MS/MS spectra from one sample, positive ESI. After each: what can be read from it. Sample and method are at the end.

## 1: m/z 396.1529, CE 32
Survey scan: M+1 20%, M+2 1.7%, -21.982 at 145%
99.0303, 1; 99.0451, 1; 138.0527, 11 "C5H9NNaO2+"; 138.0763, 1; 152.0325, 1; 253.0954, 1 "C13H14N2NaO2+"; 281.0895, 4 "C14H14N2NaO3+"; 299.1000, 22 "C14H16N2NaO4+ (loss of C5H7NO)"; 360.1136, 1; 378.1262, 1; 378.2657, 1; 396.1539, 100 "C19H23N3NaO5+ precursor"
Likely formula C19H23N3O5 ([M+Na]+, ion C19H23N3NaO5+). tR 8.4 min.
Possible structures for C19H23N3O5 [M+Na]+ (probability): 48% O=C1CCC(C(=O)NC(Cc2ccccc2)C(=O)N2CCCC2C(=O)O)N1; 5% CC(C)CC(C(=O)N1CCCC1C(=O)O)n1c(O)nc2ccccc2c1=O; 47% not listed

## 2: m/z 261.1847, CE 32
81.0701, 9 "C6H9+"; 119.0856, 10 "C9H11+"; 131.0858, 9 "C10H11+"; 133.1007, 9 "C10H13+"; 135.0802, 15 "C9H11O+"; 145.1022, 11 "C11H13+"; 159.1173, 9 "C12H15+"; 161.0962, 11 "C11H13O+"; 163.0756, 11 "C10H11O2+ (loss of C7H14)"; 201.1282, 9 "C14H17O+ (loss of C3H8O)"; 225.1648, 9 "C17H21+ (loss of 2 H2O)"; 233.1528, 11 "C15H21O2+ (loss of C2H4)"; 243.1755, 12; 261.1847, 100 "C17H25O2+ precursor"
Ion formula C17H25O2+; adduct and structure open. tR 8.4 min.

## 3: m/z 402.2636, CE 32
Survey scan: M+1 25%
130.8473, 1; 146.0959, 3 "C10H12N+"; 147.1050, 10 "C10H13N+•"; 154.9865, 1; 160.1119, 19 "C11H14N+"; 272.1660, 3; 275.1877, 3 "C17H25NO2+•"; 370.1235, 4; 384.2554, 2; 402.2640, 100 "C24H36NO4+ precursor"
Ion formula C24H36NO4+; adduct and structure open. Another ion of the same compound would help confirm this. tR 8.4 min.

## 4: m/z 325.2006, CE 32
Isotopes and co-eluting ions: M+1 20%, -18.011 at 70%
81.0694, 40 "C6H9+"; 93.0695, 36 "C7H9+"; 117.0697, 40 "C9H9+"; 121.1012, 38 "C9H13+"; 131.0856, 45 "C10H11+"; 133.1000, 35; 145.1014, 52 "C11H13+"; 185.1321, 35; 199.1486, 37 "C15H19+"; 225.1638, 40 "C17H21+"; 243.1755, 56 "C17H23O+ (loss of CH6O4)"; 245.1518, 39; 271.1695, 100 "C18H23O2+ (loss of 3 H2O)"; 289.1782, 91
Ion formula C18H29O5+; adduct and structure open. tR 8.4 min.

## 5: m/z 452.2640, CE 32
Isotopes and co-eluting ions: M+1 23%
74.0600, 3; 81.0697, 4 "C6H9+"; 84.0445, 9 "C4H6NO+"; 102.0549, 5 "C4H8NO2+"; 119.0859, 4; 126.0552, 8 "C6H8NO2+"; 130.0500, 100 "C5H8NO3+"; 131.0858, 3; 146.0808, 3; 159.1169, 4; 172.0605, 29 "C7H10NO4+"; 261.1840, 3; 434.2554, 13 "C24H36NO6+ (loss of H2O)"; 452.2654, 70 "C24H38NO7+ precursor"
Tentative composition C24H38NO7+. tR 8.4 min.

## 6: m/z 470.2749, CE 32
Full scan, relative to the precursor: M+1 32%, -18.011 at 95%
81.0703, 4; 84.0442, 9 "C4H6NO+"; 102.0555, 3; 105.0700, 2; 119.0862, 3; 126.0558, 4; 130.0500, 100 "C5H8NO3+"; 131.0864, 3; 145.1014, 3; 146.0822, 3; 159.1165, 3; 172.0607, 17 "C7H10NO4+"; 434.2562, 7; 452.2642, 48 "C24H38NO7+ (loss of H2O)"
Tentative composition C24H40NO8+. tR 8.4 min.

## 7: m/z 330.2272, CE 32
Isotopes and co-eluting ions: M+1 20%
60.0809, 6 "C3H10N+"; 67.0544, 11 "C5H7+"; 81.0699, 2; 85.0285, 18 "C4H5O2+"; 109.1012, 57 "C8H13+"; 123.1167, 2; 127.1119, 26 "C8H15O+"; 144.1025, 3 "C7H14NO2+"; 145.0498, 3 "C6H9O4+"; 253.1434, 2 "C14H21O4+ (loss of C3H11NO)"; 271.1547, 6 "C14H23O5+ (loss of C3H9N)"; 297.8781, 1; 315.8834, 1; 330.2281, 100 "C17H32NO5+ precursor"
Likely formula C17H31NO5 ([M+H]+, ion C17H32NO5+). tR 8.4 min.

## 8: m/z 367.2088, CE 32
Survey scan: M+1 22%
305.1727, 1 "C16H26NaO4+ (loss of C2H6O2)"; 331.1860, 1; 349.0989, 1; 349.1984, 23 "C18H30NaO5+ (loss of H2O)"; 367.2090, 100 "C18H32NaO6+ precursor"
Likely formula C18H32O6 ([M+Na]+, ion C18H32NaO6+). tR 8.4 min.

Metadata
Source: Homo sapiens
Acquired on: Thermo Q Exactive HF-X Orbitrap
Study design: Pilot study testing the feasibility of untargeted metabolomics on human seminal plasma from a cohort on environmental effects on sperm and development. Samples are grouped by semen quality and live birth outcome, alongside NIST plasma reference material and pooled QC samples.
Birth outcome: Not-live birth
Material: seminal plasma
Clinical group: normal semen quality
Sample: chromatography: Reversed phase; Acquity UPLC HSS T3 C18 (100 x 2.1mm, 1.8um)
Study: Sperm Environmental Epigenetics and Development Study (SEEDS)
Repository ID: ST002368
